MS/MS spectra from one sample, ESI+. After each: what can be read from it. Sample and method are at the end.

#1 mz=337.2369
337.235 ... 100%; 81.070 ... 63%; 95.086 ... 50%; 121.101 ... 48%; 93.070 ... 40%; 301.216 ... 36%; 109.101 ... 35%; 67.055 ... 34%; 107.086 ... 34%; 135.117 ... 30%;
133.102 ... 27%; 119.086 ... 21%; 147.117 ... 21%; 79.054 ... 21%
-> No confident match or formula. tR 4.3 min.

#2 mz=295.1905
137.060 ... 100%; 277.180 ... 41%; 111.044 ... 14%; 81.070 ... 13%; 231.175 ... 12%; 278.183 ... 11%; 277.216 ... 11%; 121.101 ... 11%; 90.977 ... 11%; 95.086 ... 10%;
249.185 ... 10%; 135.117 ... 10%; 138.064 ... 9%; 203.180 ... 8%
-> Ion formula C17H27O4+; adduct and structure open. tR 4.4 min.
Fragment ions: 277.180: C17H25O3+ (loss of H2O); 249.185: C16H25O2+ (loss of CH2O2); 231.175: C16H23O+ (loss of CH2O2 + H2O); 203.180: C15H23+ (loss of C2H4O4); 137.060: C8H9O2+; 135.117: C10H15+; 121.101: C9H13+; 111.044: C6H7O2+; 95.086: C7H11+; 81.070: C6H9+

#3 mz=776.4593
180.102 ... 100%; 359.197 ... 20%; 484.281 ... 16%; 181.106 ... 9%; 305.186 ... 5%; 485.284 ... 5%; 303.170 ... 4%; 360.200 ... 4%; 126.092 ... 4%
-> Unassigned. tR 4.4 min.

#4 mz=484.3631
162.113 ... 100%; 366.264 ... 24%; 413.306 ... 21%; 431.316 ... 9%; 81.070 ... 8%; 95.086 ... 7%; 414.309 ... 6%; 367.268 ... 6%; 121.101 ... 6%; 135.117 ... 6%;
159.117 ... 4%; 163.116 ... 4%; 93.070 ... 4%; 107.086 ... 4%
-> Ion formula C27H50NO6+; adduct and structure open. tR 4.4 min.
Fragment ions: 431.316: C27H43O4+ (loss of 2 H2O + NH3); 413.306: C27H41O3+ (loss of H9NO3); 366.264: C21H36NO4+; 162.113: C7H16NO3+; 159.117: C12H15+; 135.117: C10H15+; 121.101: C9H13+; 107.086: C8H11+; 95.086: C7H11+; 93.070: C7H9+; 81.070: C6H9+

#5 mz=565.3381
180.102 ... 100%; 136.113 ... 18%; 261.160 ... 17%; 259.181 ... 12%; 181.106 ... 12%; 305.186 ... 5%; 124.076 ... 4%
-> Unassigned. tR 4.4 min.

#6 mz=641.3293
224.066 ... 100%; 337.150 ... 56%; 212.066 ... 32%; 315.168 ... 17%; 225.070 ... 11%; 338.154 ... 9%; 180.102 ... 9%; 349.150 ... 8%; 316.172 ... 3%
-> No confident match or formula. tR 4.5 min.

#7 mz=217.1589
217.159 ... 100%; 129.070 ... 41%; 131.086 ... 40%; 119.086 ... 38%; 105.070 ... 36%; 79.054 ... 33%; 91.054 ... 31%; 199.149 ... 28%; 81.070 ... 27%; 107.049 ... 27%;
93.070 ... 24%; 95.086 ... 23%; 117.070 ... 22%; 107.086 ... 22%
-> Ion formula C15H21O+; adduct and structure open. tR 4.5 min.
Fragment ions: 217.159: C15H21O+ precursor; 199.149: C15H19+ (loss of H2O); 131.086: C10H11+ (loss of C5H10O); 129.070: C10H9+ (loss of C5H12O); 119.086: C9H11+ (loss of C6H10O); 117.070: C9H9+; 107.086: C8H11+; 107.049: C7H7O+; 105.070: C8H9+; 95.086: C7H11+; 93.070: C7H9+; 91.054: C7H7+; 81.070: C6H9+; 79.054: C6H7+

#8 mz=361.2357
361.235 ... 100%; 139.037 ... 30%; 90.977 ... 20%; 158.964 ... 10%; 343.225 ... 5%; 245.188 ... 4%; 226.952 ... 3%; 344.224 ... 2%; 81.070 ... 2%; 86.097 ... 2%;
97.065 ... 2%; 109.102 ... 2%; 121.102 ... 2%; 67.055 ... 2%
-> Likely formula C20H34O4 ([M+Na]+, ion C20H34NaO4+). tR 4.6 min.
Fragment ions: 361.235: C20H34NaO4+ precursor; 343.225: C20H32NaO3+ (loss of H2O); 245.188: C15H26NaO+; 139.037: C5H8NaO3+; 121.102: C9H13+; 109.102: C8H13+; 97.065: C6H9O+; 81.070: C6H9+; 67.055: C5H7+

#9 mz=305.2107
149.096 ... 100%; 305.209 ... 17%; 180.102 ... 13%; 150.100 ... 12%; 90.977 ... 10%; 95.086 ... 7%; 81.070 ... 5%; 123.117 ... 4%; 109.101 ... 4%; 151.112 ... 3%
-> Likely formula C19H28O3 ([M+H]+, ion C19H29O3+). tR 4.6 min.
Structure candidates for C19H28O3 [M+H]+, most likely first: Cc1cc(C)c2c(c1C)OC(C)(CCCC(C)C(=O)O)CC2 (in silico): 15%; none of these: 85%
Fragment ions: 305.209: C19H29O3+ precursor; 149.096: C10H13O+; 95.086: C7H11+; 81.070: C6H9+

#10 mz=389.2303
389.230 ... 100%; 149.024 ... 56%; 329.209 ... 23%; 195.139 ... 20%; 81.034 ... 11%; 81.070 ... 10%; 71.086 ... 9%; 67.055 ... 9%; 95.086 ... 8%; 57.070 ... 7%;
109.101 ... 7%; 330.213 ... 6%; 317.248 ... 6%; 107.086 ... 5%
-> Likely formula C21H34O5 ([M+Na]+, ion C21H34NaO5+). tR 4.6 min.
Fragment ions: 389.230: C21H34NaO5+ precursor; 329.209: C19H30NaO3+ (loss of C2H4O2); 195.139: C12H19O2+; 149.024: C8H5O3+; 109.101: C8H13+; 107.086: C8H11+; 95.086: C7H11+; 81.070: C6H9+; 81.034: C5H5O+; 71.086: C5H11+; 67.055: C5H7+; 57.070: C4H9+

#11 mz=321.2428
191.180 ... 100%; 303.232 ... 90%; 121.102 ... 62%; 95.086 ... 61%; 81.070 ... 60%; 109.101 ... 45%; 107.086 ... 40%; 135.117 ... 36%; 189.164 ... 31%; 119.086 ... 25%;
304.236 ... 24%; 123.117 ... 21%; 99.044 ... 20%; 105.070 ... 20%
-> Likely formula C20H32O3 ([M+H]+, ion C20H33O3+). tR 4.6 min.
Fragment ions: 303.232: C20H31O2+ (loss of H2O); 191.180: C14H23+; 189.164: C14H21+; 135.117: C10H15+; 123.117: C9H15+; 121.102: C9H13+; 119.086: C9H11+; 109.101: C8H13+; 107.086: C8H11+; 105.070: C8H9+; 99.044: C5H7O2+; 95.086: C7H11+; 81.070: C6H9+

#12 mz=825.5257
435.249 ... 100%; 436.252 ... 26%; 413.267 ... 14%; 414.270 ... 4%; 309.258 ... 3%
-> Not annotated. tR 4.7 min.

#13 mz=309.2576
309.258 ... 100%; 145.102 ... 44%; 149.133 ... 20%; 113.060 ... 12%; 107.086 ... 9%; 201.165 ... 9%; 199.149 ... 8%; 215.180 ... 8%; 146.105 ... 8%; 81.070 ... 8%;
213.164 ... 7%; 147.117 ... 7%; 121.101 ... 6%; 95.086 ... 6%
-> Ion formula C23H33+; adduct and structure open. May be an in-source fragment. tR 4.7 min.
Fragment ions: 309.258: C23H33+ precursor; 215.180: C16H23+ (loss of C7H10); 213.164: C16H21+ (loss of C7H12); 201.165: C15H21+; 199.149: C15H19+; 149.133: C11H17+; 147.117: C11H15+; 145.102: C11H13+; 121.101: C9H13+; 107.086: C8H11+; 95.086: C7H11+; 81.070: C6H9+

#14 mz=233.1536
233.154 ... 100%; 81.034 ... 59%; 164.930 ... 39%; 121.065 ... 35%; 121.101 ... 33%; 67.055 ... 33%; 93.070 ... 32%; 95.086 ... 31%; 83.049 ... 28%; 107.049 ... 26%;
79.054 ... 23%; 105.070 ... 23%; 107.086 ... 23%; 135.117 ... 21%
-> Ion formula C15H21O2+; adduct and structure open. tR 4.8 min.
Fragment ions: 233.154: C15H21O2+ precursor; 135.117: C10H15+ (loss of C5H6O2); 121.101: C9H13+; 121.065: C8H9O+; 107.086: C8H11+; 107.049: C7H7O+; 105.070: C8H9+; 95.086: C7H11+; 93.070: C7H9+; 83.049: C5H7O+; 81.034: C5H5O+; 79.054: C6H7+; 67.055: C5H7+

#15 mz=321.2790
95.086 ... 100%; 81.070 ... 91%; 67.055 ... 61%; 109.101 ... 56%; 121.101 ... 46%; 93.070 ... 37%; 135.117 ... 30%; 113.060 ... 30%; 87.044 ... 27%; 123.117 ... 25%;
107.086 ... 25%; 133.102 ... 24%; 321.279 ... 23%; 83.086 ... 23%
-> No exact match. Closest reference: FA 18:2;O ([M+H-H2O]+ 279.2319), shifted by +42.0470 (+C3H6). 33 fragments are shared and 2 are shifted. That gives C21H37O2+. Probably C3H6 more (longer chain); the site is not known. The scaffold is a hypothesis. tR 4.8 min.
Fragment ions: 321.279: C21H37O2+ precursor; 135.117: C10H15+; 133.102: C10H13+; 123.117: C9H15+; 121.101: C9H13+; 109.101: C8H13+; 107.086: C8H11+; 95.086: C7H11+; 93.070: C7H9+; 83.086: C6H11+; 81.070: C6H9+; 67.055: C5H7+

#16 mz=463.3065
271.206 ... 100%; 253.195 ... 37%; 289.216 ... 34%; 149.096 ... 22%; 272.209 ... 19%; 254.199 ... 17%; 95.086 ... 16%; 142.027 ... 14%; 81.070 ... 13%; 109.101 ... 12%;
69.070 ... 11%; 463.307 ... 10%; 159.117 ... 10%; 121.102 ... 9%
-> Likely formula C27H42O6 ([M+H]+, ion C27H43O6+). tR 4.9 min.
Fragment ions: 463.307: C27H43O6+ precursor; 289.216: C19H29O2+; 271.206: C19H27O+; 253.195: C19H25+; 159.117: C12H15+; 149.096: C10H13O+; 142.027: C6H6O4+•; 121.102: C9H13+; 109.101: C8H13+; 95.086: C7H11+; 81.070: C6H9+; 69.070: C5H9+

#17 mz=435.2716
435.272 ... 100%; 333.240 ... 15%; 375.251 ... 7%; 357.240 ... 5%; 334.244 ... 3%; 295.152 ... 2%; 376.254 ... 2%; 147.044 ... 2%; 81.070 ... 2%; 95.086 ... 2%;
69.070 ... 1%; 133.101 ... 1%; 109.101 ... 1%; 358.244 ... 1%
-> Likely formula C23H40O6 ([M+Na]+, ion C23H40NaO6+). tR 4.9 min.
Fragment ions: 435.272: C23H40NaO6+ precursor; 375.251: C21H36NaO4+ (loss of C2H4O2); 357.240: C21H34NaO3+ (loss of C2H6O3); 333.240: C19H34NaO3+; 295.152: C14H24NaO5+; 147.044: C9H7O2+; 133.101: C10H13+; 109.101: C8H13+; 95.086: C7H11+; 81.070: C6H9+; 69.070: C5H9+

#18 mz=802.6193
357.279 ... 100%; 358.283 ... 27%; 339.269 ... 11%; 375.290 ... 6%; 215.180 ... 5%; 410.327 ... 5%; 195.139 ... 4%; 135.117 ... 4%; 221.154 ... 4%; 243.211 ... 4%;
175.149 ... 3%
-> Ion formula C48H84NO8+; adduct and structure open. This ion alone may not settle the call. tR 5.0 min.
Fragment ions: 410.327: C24H44NO4+; 375.290: C24H39O3+; 357.279: C24H37O2+; 339.269: C24H35O+; 215.180: C16H23+; 195.139: C12H19O2+; 135.117: C10H15+

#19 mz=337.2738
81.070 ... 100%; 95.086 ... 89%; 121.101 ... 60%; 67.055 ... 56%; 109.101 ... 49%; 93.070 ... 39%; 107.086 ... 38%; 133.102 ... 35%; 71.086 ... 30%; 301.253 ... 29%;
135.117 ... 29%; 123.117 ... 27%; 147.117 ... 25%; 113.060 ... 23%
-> Ion formula C21H37O3+; adduct and structure open. tR 5.0 min.
Fragment ions: 301.253: C21H33O+ (loss of 2 H2O); 147.117: C11H15+; 135.117: C10H15+; 133.102: C10H13+; 123.117: C9H15+; 121.101: C9H13+; 113.060: C6H9O2+; 109.101: C8H13+; 107.086: C8H11+; 95.086: C7H11+; 93.070: C7H9+; 81.070: C6H9+; 71.086: C5H11+; 67.055: C5H7+

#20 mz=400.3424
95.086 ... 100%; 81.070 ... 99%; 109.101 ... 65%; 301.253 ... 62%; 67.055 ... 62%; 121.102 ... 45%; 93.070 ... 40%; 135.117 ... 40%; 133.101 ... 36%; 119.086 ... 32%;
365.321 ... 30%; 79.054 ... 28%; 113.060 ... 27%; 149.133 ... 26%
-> Ion formula C23H46NO4+; adduct and structure open. tR 5.0 min.
Fragment ions: 301.253: C21H33O+ (loss of C2H13NO3); 149.133: C11H17+; 135.117: C10H15+; 133.101: C10H13+; 121.102: C9H13+; 119.086: C9H11+; 113.060: C6H9O2+; 109.101: C8H13+; 95.086: C7H11+; 93.070: C7H9+; 81.070: C6H9+; 79.054: C6H7+; 67.055: C5H7+

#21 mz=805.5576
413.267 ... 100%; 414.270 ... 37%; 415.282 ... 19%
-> No annotation. tR 5.0 min.

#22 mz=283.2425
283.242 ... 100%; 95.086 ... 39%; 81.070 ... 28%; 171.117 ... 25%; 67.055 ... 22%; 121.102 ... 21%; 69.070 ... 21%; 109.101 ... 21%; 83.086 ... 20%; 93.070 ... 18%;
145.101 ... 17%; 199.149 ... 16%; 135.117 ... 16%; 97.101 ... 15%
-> Best ion formula, uncertain: C21H31+. tR 5.0 min.
Fragment ions: 283.242: C21H31+ precursor; 199.149: C15H19+ (loss of C6H12); 171.117: C13H15+; 145.101: C11H13+; 135.117: C10H15+; 121.102: C9H13+; 109.101: C8H13+; 97.101: C7H13+; 95.086: C7H11+; 93.070: C7H9+; 83.086: C6H11+; 81.070: C6H9+; 69.070: C5H9+; 67.055: C5H7+

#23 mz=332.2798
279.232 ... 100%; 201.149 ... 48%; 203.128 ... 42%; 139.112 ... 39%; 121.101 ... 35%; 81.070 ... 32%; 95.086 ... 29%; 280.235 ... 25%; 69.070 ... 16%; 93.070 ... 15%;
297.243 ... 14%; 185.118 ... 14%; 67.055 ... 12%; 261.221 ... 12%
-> Likely formula C18H34O4 ([M+NH4]+, ion C18H38NO4+). tR 5.1 min.
Structure candidates for C18H34O4 [M+NH4]+, most likely first: CCCCCCC(O)CC(=O)CCCCCCCCC(=O)O (in silico): 5%; 8-hydroxy-8-(3-octyloxiran-2-yl)octanoic acid, CCCCCCCCC1OC1C(O)CCCCCCC(=O)O: 3%; none of these: 92%
Fragment ions: 297.243: C18H33O3+ (loss of H2O + NH3); 279.232: C18H31O2+ (loss of 2 H2O + NH3); 261.221: C18H29O+ (loss of H9NO3); 203.128: C10H19O4+; 201.149: C11H21O3+; 139.112: C9H15O+; 121.101: C9H13+; 95.086: C7H11+; 93.070: C7H9+; 81.070: C6H9+; 69.070: C5H9+; 67.055: C5H7+

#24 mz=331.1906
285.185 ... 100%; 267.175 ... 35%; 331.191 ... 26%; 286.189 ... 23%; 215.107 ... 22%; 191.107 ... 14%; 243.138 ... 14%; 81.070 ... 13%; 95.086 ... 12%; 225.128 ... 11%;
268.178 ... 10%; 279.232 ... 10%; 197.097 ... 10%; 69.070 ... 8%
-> Level 3: C20H26O4 | [M+H]+ | carnosol or isomer | CC(C)c1cc2c(c(O)c1O)C13CCCC(C)(C)C1CC2OC3=O. tR 5.1 min.
Fragment ions: 331.191: C20H27O4+ precursor; 285.185: C19H25O2+ (loss of CH2O2); 267.175: C19H23O+ (loss of CH2O2 + H2O); 243.138: C16H19O2+ (loss of C4H8O2); 225.128: C16H17O+; 215.107: C14H15O2+; 197.097: C14H13O+; 191.107: C12H15O2+

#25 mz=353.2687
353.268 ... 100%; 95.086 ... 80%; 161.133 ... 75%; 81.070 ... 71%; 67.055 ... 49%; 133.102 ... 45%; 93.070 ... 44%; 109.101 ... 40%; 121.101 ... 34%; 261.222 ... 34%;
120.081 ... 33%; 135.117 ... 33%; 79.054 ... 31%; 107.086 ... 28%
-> Tentative: MG 18:3 (C21H36O4, [M+H]+). (monoacylglycerol). tR 5.1 min.
Fragment ions: 353.268: C21H37O4+ precursor; 261.222: C18H29O+ (loss of C3H8O3); 161.133: C12H17+; 135.117: C10H15+; 133.102: C10H13+; 121.101: C9H13+; 109.101: C8H13+; 107.086: C8H11+; 95.086: C7H11+; 93.070: C7H9+; 81.070: C6H9+; 79.054: C6H7+; 67.055: C5H7+

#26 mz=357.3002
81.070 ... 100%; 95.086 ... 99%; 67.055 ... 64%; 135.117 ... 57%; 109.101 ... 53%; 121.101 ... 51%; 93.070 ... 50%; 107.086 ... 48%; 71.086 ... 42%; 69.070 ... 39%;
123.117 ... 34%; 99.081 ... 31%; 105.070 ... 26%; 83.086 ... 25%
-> [M+H]+ of MG 18:1, C21H40O4. tR 5.2 min.
Fragment ions: 135.117: C10H15+; 123.117: C9H15+; 121.101: C9H13+; 109.101: C8H13+; 107.086: C8H11+; 105.070: C8H9+; 99.081: C6H11O+; 95.086: C7H11+; 93.070: C7H9+; 83.086: C6H11+; 81.070: C6H9+; 71.086: C5H11+; 69.070: C5H9+; 67.055: C5H7+

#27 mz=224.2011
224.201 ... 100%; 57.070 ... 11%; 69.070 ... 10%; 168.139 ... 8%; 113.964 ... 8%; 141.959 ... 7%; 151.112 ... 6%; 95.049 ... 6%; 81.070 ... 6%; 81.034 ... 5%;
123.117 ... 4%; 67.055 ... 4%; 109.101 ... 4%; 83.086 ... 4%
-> C14H25NO, [M+H]+: Pellitorine or an isomer (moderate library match). CCCCCC=CC=CC(=O)NCC(C)C. tR 5.2 min.
Fragment ions: 224.201: C14H26NO+ precursor; 168.139: C10H18NO+ (loss of C4H8); 151.112: C10H15O+ (loss of C4H11N); 123.117: C9H15+; 109.101: C8H13+; 95.049: C6H7O+; 83.086: C6H11+; 81.070: C6H9+; 81.034: C5H5O+; 69.070: C5H9+; 67.055: C5H7+; 57.070: C4H9+

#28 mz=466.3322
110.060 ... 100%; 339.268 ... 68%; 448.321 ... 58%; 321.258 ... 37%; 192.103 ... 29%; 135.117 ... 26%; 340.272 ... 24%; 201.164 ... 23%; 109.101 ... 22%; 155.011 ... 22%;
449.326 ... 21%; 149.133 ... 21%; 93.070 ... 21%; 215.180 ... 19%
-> Ion formula C30H44NO3+; adduct and structure open. tR 5.2 min.
Fragment ions: 448.321: C30H42NO2+ (loss of H2O); 339.268: C24H35O+; 321.258: C24H33+; 215.180: C16H23+; 201.164: C15H21+; 192.103: C11H14NO2+; 149.133: C11H17+; 135.117: C10H15+; 110.060: C6H8NO+; 109.101: C8H13+; 93.070: C7H9+

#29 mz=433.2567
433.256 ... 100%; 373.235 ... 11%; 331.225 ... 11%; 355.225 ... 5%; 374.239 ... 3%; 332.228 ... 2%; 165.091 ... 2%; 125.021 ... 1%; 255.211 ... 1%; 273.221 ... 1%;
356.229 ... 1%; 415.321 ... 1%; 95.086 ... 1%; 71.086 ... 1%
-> Likely formula C23H38O6 ([M+Na]+, ion C23H38NaO6+). tR 5.3 min.
Fragment ions: 433.256: C23H38NaO6+ precursor; 373.235: C21H34NaO4+ (loss of C2H4O2); 355.225: C21H32NaO3+ (loss of C2H6O3); 331.225: C19H32NaO3+; 273.221: C19H29O+; 255.211: C19H27+; 165.091: C10H13O2+; 125.021: C4H6NaO3+; 95.086: C7H11+; 71.086: C5H11+

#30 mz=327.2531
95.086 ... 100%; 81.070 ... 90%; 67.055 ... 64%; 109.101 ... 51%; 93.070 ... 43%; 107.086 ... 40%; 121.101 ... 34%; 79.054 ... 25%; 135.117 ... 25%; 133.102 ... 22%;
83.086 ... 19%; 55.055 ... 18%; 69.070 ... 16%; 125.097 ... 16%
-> Likely formula C19H34O4 ([M+H]+, ion C19H35O4+). Class: Fatty Acyls. tR 5.3 min.
Fragment ions: 135.117: C10H15+; 133.102: C10H13+; 125.097: C8H13O+; 121.101: C9H13+; 109.101: C8H13+; 107.086: C8H11+; 95.086: C7H11+; 93.070: C7H9+; 83.086: C6H11+; 81.070: C6H9+; 79.054: C6H7+; 69.070: C5H9+; 67.055: C5H7+; 55.055: C4H7+

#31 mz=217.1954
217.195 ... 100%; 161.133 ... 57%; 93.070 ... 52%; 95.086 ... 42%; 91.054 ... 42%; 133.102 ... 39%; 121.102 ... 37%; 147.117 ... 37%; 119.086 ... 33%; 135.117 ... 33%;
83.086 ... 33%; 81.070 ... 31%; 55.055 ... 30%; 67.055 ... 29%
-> Ion formula C16H25+; adduct and structure open. tR 5.3 min.
Fragment ions: 217.195: C16H25+ precursor; 161.133: C12H17+ (loss of C4H8); 147.117: C11H15+ (loss of C5H10); 135.117: C10H15+ (loss of C6H10); 133.102: C10H13+ (loss of C6H12); 121.102: C9H13+ (loss of C7H12); 119.086: C9H11+ (loss of C7H14); 95.086: C7H11+; 93.070: C7H9+; 91.054: C7H7+; 83.086: C6H11+; 81.070: C6H9+; 67.055: C5H7+; 55.055: C4H7+

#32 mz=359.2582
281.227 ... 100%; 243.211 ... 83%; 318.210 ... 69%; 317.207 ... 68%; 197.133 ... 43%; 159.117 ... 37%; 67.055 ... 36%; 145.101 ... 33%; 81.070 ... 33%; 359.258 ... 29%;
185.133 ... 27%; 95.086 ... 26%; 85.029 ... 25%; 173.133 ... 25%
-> Ion formula C23H35O3+; adduct and structure open. tR 5.3 min.
Structure candidates for C23H34O3 [M+H]+, most likely first: Pregnenolone acetate, CC(=O)OC1CCC2(C)C(=CCC3C2CCC2(C)C(C(C)=O)CCC32)C1: 15%; CC(=O)OC1CCC2(C)C(CCC3C2CCC24CCC(=O)C2CCC34)C1: 14%; C#CC1(O)CCC2(C)C(CCC3C2CCC2(C)C(OC(C)=O)CCC32)C1: 3%; none of these: 68%
Fragment ions: 359.258: C23H35O3+ precursor; 281.227: C21H29+ (loss of C2H6O3); 243.211: C18H27+; 197.133: C15H17+; 185.133: C14H17+; 173.133: C13H17+; 159.117: C12H15+; 145.101: C11H13+; 95.086: C7H11+; 85.029: C4H5O2+; 81.070: C6H9+; 67.055: C5H7+

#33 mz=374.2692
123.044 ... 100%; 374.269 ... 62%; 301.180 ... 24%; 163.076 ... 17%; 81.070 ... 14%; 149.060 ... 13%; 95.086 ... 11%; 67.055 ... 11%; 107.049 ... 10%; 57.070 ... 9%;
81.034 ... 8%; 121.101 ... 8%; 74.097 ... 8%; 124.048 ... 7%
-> Ion formula C23H36NO3+; adduct and structure open. Class: Phenols. tR 5.3 min.
Fragment ions: 374.269: C23H36NO3+ precursor; 301.180: C19H25O3+ (loss of C4H11N); 163.076: C10H11O2+; 149.060: C9H9O2+; 123.044: C7H7O2+; 121.101: C9H13+; 107.049: C7H7O+; 95.086: C7H11+; 81.070: C6H9+; 81.034: C5H5O+; 74.097: C4H12N+; 67.055: C5H7+; 57.070: C4H9+

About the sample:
Organism: Homo sapiens
Mass spectrometer: Q Exactive
Preparation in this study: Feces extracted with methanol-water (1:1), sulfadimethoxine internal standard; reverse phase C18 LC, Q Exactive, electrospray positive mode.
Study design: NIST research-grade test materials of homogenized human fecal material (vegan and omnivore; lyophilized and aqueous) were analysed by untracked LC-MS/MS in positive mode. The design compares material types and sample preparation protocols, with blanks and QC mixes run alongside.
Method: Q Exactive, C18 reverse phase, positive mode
Extract: methanol-water (1:1)
Treatment: omnivore diet
Material form: lyophilized
Material: feces
Project: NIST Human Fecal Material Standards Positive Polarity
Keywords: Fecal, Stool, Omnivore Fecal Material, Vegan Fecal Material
